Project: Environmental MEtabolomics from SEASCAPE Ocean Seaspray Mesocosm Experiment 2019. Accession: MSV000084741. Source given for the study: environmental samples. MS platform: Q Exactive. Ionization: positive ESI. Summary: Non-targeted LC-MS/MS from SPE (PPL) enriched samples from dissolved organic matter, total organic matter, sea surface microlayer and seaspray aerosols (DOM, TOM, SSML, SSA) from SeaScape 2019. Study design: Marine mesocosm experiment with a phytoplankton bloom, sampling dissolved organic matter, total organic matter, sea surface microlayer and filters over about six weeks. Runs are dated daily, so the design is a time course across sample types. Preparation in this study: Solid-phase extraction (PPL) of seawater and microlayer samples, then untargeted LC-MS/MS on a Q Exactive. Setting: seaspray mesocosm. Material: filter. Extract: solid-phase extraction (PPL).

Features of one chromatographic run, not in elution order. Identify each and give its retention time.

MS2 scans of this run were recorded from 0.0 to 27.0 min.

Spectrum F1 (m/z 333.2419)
333.2415 100 precursor
135.0803 55 C9H11O+
137.0958 51 C9H13O+
95.0853 35 C7H11+
119.0854 26 C9H11+
107.0854 23 C8H11+
159.1165 22 C12H15+
195.1373 21 C12H19O2+
177.1275 20 C12H17O+
109.0645 20 C7H9O+
149.1323 20 C11H17+
121.1012 19 C9H13+
315.2303 19 C21H31O2+ (H2O lost)
145.1011 17 C11H13+
257.1894 17 C18H25O+ (C3H8O2 lost)
147.1166 16 C11H15+
199.1478 16 C15H19+
93.0695 15 C7H9+
135.1162 15 C10H15+
161.1323 14 C12H17+
149.0960 14 C10H13O+
81.0695 13 C6H9+
109.1009 12 C8H13+
239.1795 12 C18H23+ (C3H10O3 lost)
123.0803 12 C8H11O+
133.1009 11 C10H13+
275.2003 11 C18H27O2+ (C3H6O lost)
167.1063 10 C10H15O2+
163.1115 10 C11H15O+
99.0802 10 C6H11O+
125.0954 10 C8H13O+
165.1278 9 C11H17O+
187.1479 9 C14H19+
157.1010 9 C12H13+
291.0765 8
297.2213 8 C21H29O+ (2 H2O lost)
Spectrum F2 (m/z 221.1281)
165.0656 100 C8H9N2O2+ (C4H8 lost)
221.1284 19 precursor
204.1253 14 C12H16N2O+•
Spectrum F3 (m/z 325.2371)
249.1836 100 C16H25O2+ (C3H8O2 lost)
127.0361 46
113.0594 45 C6H9O2+
135.1164 43 C10H15+
111.1163 31 C8H15+
137.1321 31 C10H17+
121.1006 28 C9H13+
109.1008 27 C8H13+
277.2147 27
83.0488 27 C5H7O+
173.1309 26
123.1161 24 C9H15+
233.1888 24 C16H25O+ (C3H8O3 lost)
111.0433 24 C6H7O2+
85.0643 24 C5H9O+
251.2008 23 C16H27O2+ (C3H6O2 lost)
237.1458 23
129.0539 23 C6H9O3+
193.1579 22 C13H21O+
189.1640 22 C14H21+
231.1743 21 C16H23O+ (C3H10O3 lost)
95.0851 21 C7H11+
81.0695 21 C6H9+
231.8000 21
175.1474 16 C13H19+
149.1321 16 C11H17+
190.1599 15
215.1794 14 C16H23+
107.0853 14 C8H11+
205.1565 14
163.1480 14 C12H19+
85.0277 14 C4H5O2+
67.9172 13
170.9420 13
147.1159 13 C11H15+
121.0654 12 C8H9O+
Spectrum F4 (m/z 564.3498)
564.3500 100 precursor
532.3238 24 C28H47NNaO7+ (CH4O lost)
344.2188 9 C19H31NNaO3+
506.3095 4
402.2258 3
533.3288 3
296.1465 3 C13H23NNaO5+
359.2187 3 C20H32NaO4+
259.1677 2
228.1216 2
358.2341 2 C20H33NNaO3+
370.1977 1
185.1141 1 C8H18NaO3+
444.2714 1 C24H39NNaO5+
249.1851 1
474.2833 1
345.2211 1
327.2504 1
273.1469 1
Spectrum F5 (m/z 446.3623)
201.1635 100 C15H21+
175.1478 87 C13H19+
236.2006 83 C15H26NO+
161.1323 73 C12H17+
193.1584 58 C13H21O+
145.1010 51 C11H13+
218.1899 35 C15H24N+
133.1008 29 C10H13+
446.3635 26 precursor
135.1166 25 C10H15+
219.1738 24 C15H23O+
159.1166 22 C12H15+
119.0854 19 C9H11+
105.0694 15 C8H9+
109.1009 15 C8H13+
296.2578 15 C18H34NO2+
228.1955 14 C13H26NO2+
95.0850 13 C7H11+
149.1319 12 C11H17+
428.3525 12 C28H46NO2+ (H2O lost)
121.1009 11 C9H13+
229.1796 11 C13H25O3+
211.1690 10 C13H23O2+
173.1324 10 C13H17+
240.1956 10 C14H26NO2+
178.1586 9 C12H20N+
131.0849 9 C10H11+
147.1158 8 C11H15+
163.1102 8
107.0846 7 C8H11+
84.0800 7 C5H10N+
81.0691 6 C6H9+
123.1158 5 C9H15+
151.1101 5
294.2415 5 C18H32NO2+
97.1004 5 C7H13+
Spectrum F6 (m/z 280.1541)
196.0603 100 C9H10NO4+ (C6H12 lost)
238.1073 23 C12H16NO4+ (C3H6 lost)
Spectrum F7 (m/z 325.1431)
223.0753 100 C15H11O2+
233.0597 46
195.0804 41 C14H11O+
179.0854 22 C14H11+
167.0855 21 C13H11+
205.0648 17 C15H9O+
251.1065 16 C17H15O2+ (C3H6O2 lost)
251.0707 12 C16H11O3+ (C4H10O lost)
129.0698 5 C10H9+
Spectrum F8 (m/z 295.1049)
162.0524 100 C7H7F3N+
108.0805 67 C7H10N+
295.1055 58 precursor
134.0599 11 C8H8NO+
106.0649 9 C7H8N+
93.0570 5
152.0704 4
142.0459 4
Spectrum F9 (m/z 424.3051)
89.0594 100
175.1479 92 C13H19+
262.1799 92 C16H24NO2+
306.2060 89 C18H28NO3+
201.1635 87 C15H21+
107.0700 85 C4H11O3+
244.1692 79
163.1327 76 C8H19O3+
145.1010 73 C11H13+
161.1323 71 C12H17+
135.1166 52 C10H15+
133.1010 47 C10H13+
105.0696 43 C8H9+
193.1585 36 C13H21O+
88.0390 35 C3H6NO2+
159.1167 33 C12H15+
119.0853 29 C9H11+
101.0958 24 C6H13O+
219.1741 23 C15H23O+
173.1322 19 C13H17+
102.0547 18 C4H8NO2+
204.1381 16 C13H18NO+
145.1222 16 C8H17O2+
163.1132 16
192.1381 15 C12H18NO+
107.0848 14 C8H11+
307.2097 14
95.0852 14 C7H11+
288.1952 13
263.1838 12
121.1010 12 C9H13+
365.0922 10
245.1717 10
220.1678 10
176.1516 9
93.0695 9 C7H9+
Spectrum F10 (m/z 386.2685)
180.1019 100 C10H14NO2+
163.0753 33 C10H11O2+
386.2689 13 precursor
369.2423 9 C24H33O3+ (NH3 lost)
135.0803 5 C9H11O+
Spectrum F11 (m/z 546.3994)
89.0593 100
247.2052 77 C17H27O+
133.0856 65
121.0645 62 C8H9O+
291.2314 46 C19H31O2+
165.0907 41 C10H13O2+
71.0852 30 C5H11+
85.1008 26 C6H13+
147.0801 22 C10H11O+
149.0960 9 C10H13O+
177.1117 8
57.0696 8 C4H9+
87.0437 8 C4H7O2+
163.1118 8 C11H15O+
209.1172 8 C12H17O3+
107.0699 7 C4H11O3+
93.0693 4 C7H9+
135.0796 4
177.1272 4
Spectrum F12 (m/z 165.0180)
165.0182 100 precursor
137.0233 10 C7H5O3+ (CO lost)
81.0333 1 C5H5O+ (C3O3 lost)
Spectrum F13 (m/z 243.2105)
243.2103 100 precursor
187.1479 25 C14H19+ (C4H8 lost)
159.1166 11 C12H15+ (C6H12 lost)
173.1323 10 C13H17+ (C5H10 lost)
145.1010 7 C11H13+ (C7H14 lost)
201.1634 7 C15H21+ (C3H6 lost)
119.0852 3 C9H11+
228.0929 3
147.1167 3 C11H15+ (C7H12 lost)
161.1323 2 C12H17+ (C6H10 lost)
133.1010 2 C10H13+
95.0852 2 C7H11+
135.1165 2 C10H15+
121.1011 2 C9H13+
215.1798 1 C16H23+ (C2H4 lost)
109.1010 1 C8H13+
200.1555 1
107.0851 1 C8H11+
123.1163 1
149.1323 1
Spectrum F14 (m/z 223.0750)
167.0855 100 C13H11+ (C2O2 lost)
195.0804 71 C14H11O+ (CO lost)
223.0749 21 precursor
181.0647 10 C13H9O+ (C2H2O lost)
178.0777 8
179.0854 6 C14H11+ (CO2 lost)
165.0699 6 C13H9+ (C2H2O2 lost)
153.0699 6 C12H9+ (C3H2O2 lost)
194.0726 6
177.0698 4 C14H9+ (CH2O2 lost)
145.0284 4
152.0621 4
105.0333 3
Spectrum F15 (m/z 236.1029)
208.0715 100 C9H10N3O3+ (C2H4 lost)
190.0610 91 C9H8N3O2+ (C2H6O lost)
236.1028 74 precursor
218.0923 17 C11H12N3O2+ (H2O lost)
Spectrum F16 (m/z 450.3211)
189.0907 100 C12H13O2+
105.0332 75 C7H5O+
111.1165 29 C8H15+
450.3251 12 precursor
163.1136 8
69.0698 7 C5H9+
150.0772 6
240.1917 5
263.1519 5
72.9371 5
185.0112 5
92.0854 4
283.7824 4
283.8931 4
64.9305 4
Spectrum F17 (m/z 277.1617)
277.1610 100 precursor
189.0732 30 C12H13S+ (C5H12O lost)
203.0890 24 C13H15S+ (C4H10O lost)
175.0575 14 C11H11S+
217.1044 14 C14H17S+ (C3H8O lost)
181.0679 12 C10H13OS+ (C7H12 lost)
177.0733 8 C11H13S+
83.0852 7 C6H11+
163.0576 6 C10H11S+
259.1516 5 C17H23S+ (H2O lost)
191.0889 5 C12H15S+ (C5H10O lost)
167.0521 5 C9H11OS+
161.0419 5 C10H9S+
149.0235 5
231.1197 4 C15H19S+ (C2H6O lost)
149.0414 4 C9H9S+
97.1009 4 C7H13+
165.0732 4 C10H13S+
260.1586 4 C17H24S+•
226.1713 3
151.0577 3 C9H11S+
153.0363 2 C8H9OS+
221.0988 2 C13H17OS+ (C4H8 lost)
259.2055 2
69.0697 2 C5H9+
227.1792 2 C17H23+ (H2OS lost)
95.0851 2 C7H11+
135.0256 2 C8H7S+
137.0411 2 C8H9S+
55.0541 1 C4H7+
230.1115 1
125.0419 1 C7H9S+
160.0750 1
204.0957 1
109.1005 1 C8H13+
205.1034 1 C13H17S+ (C4H8O lost)

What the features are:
F1 (333.2419): Ion formula C21H33O3+; adduct and structure open. tR 18.4 min.
F2 (221.1281): Ion formula C12H17N2O2+; adduct and structure open. tR 17.0 min.
Ranked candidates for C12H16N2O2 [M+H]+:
2,2,4-trimethyl-6-nitro-3,4-dihydro-1H-quinoline, CC1CC(C)(C)Nc2ccc([N+](=O)[O-])cc21, p=0.13
none of these, p=0.87
F3 (325.2371): Ion formula C19H33O4+; adduct and structure open. tR 17.1 min.
F4 (564.3498): Ion C29H51NNaO8+, likely [M+Na]+ of C29H51NO8; structure open. tR 20.2 min.
F5 (446.3623): Ion formula C28H48NO3+; adduct and structure open. tR 20.0 min.
F6 (280.1541): Ion formula C15H22NO4+; adduct and structure open. tR 17.6 min.
F7 (325.1431): Ion formula C20H21O4+; adduct and structure open. tR 18.6 min.
F8 (295.1049): Ion C15H14F3N2O+, likely [M+H]+ of C15H13F3N2O; structure open. tR 17.8 min.
Ranked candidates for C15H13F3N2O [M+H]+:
1-(4-methylphenyl)-3-[3-(trifluoromethyl)phenyl]urea, Cc1ccc(NC(=O)Nc2cccc(C(F)(F)F)c2)cc1, p=0.48
1-(2-methylphenyl)-3-[3-(trifluoromethyl)phenyl]urea, Cc1ccccc1NC(=O)Nc1cccc(C(F)(F)F)c1, p=0.09
none of these, p=0.43
F9 (424.3051): Ion formula C24H42NO5+; adduct and structure open. tR 17.7 min.
F10 (386.2685): Tentative composition C24H36NO3+. tR 18.6 min.
F11 (546.3994): Ion C29H56NO8+, likely [M+NH4]+ of C29H52O8; structure open. tR 19.4 min.
Ranked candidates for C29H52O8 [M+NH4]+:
CCCCCCCCCc1ccc(OCCOCCOCCOCCOCCOCCOCCO)cc1, p=0.49
CCCCCCC(C)(C)c1ccc(OCCOCCOCCOCCOCCOCCOCCO)cc1, p=0.06
CCC(C)CCC(CC)c1ccc(OCCOCCOCCOCCOCCOCCOCCO)cc1, p=0.05
CC(C)CCCCCCc1ccc(OCCOCCOCCOCCOCCOCCOCCO)cc1, p=0.03
none of these, p=0.37
F12 (165.0180): Ion formula C8H5O4+; adduct and structure open. tR 17.7 min.
Ranked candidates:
O=C1Oc2cccc(O)c2C1=O as [M+H]+ (in silico), p=0.06
6-hydroxy-1-benzofuran-2,3-dione, O=C1Oc2cc(O)ccc2C1=O as [M+H]+, p=0.06
2,5-dihydroxybicyclo[4.2.0]octa-1,3,5-triene-7,8-dione, O=c1c(=O)c2c(O)ccc(O)c12 as [M+H]+, p=0.06
2-formyl-4,6-dihydroxybenzoic acid, O=Cc1cc(O)cc(O)c1C(=O)O as [M+H-H2O]+, p=0.05
none of these, p=0.77
F13 (243.2105): Ion formula C18H27+; adduct and structure open. tR 17.9 min.
Ranked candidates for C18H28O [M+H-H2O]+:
CCC=CCC=CCC=CC=CC(O)CC=CCC (in silico), p=0.04
CCC=CCC=CC=CC(O)CC=CCC=CCC (in silico), p=0.03
CCC=CCC=CCC=CCC=CC=CC(O)CC (in silico), p=0.03
none of these, p=0.90
F14 (223.0750): Ion formula C15H11O2+; adduct and structure open. tR 18.4 min.
F15 (236.1029): Ion formula C11H14N3O3+; adduct and structure open. tR 17.3 min.
F16 (450.3211): Ion formula C26H44NO5+; adduct and structure open. tR 20.4 min.
F17 (277.1617): Ion formula C17H25OS+; adduct and structure open. tR 17.2 min.
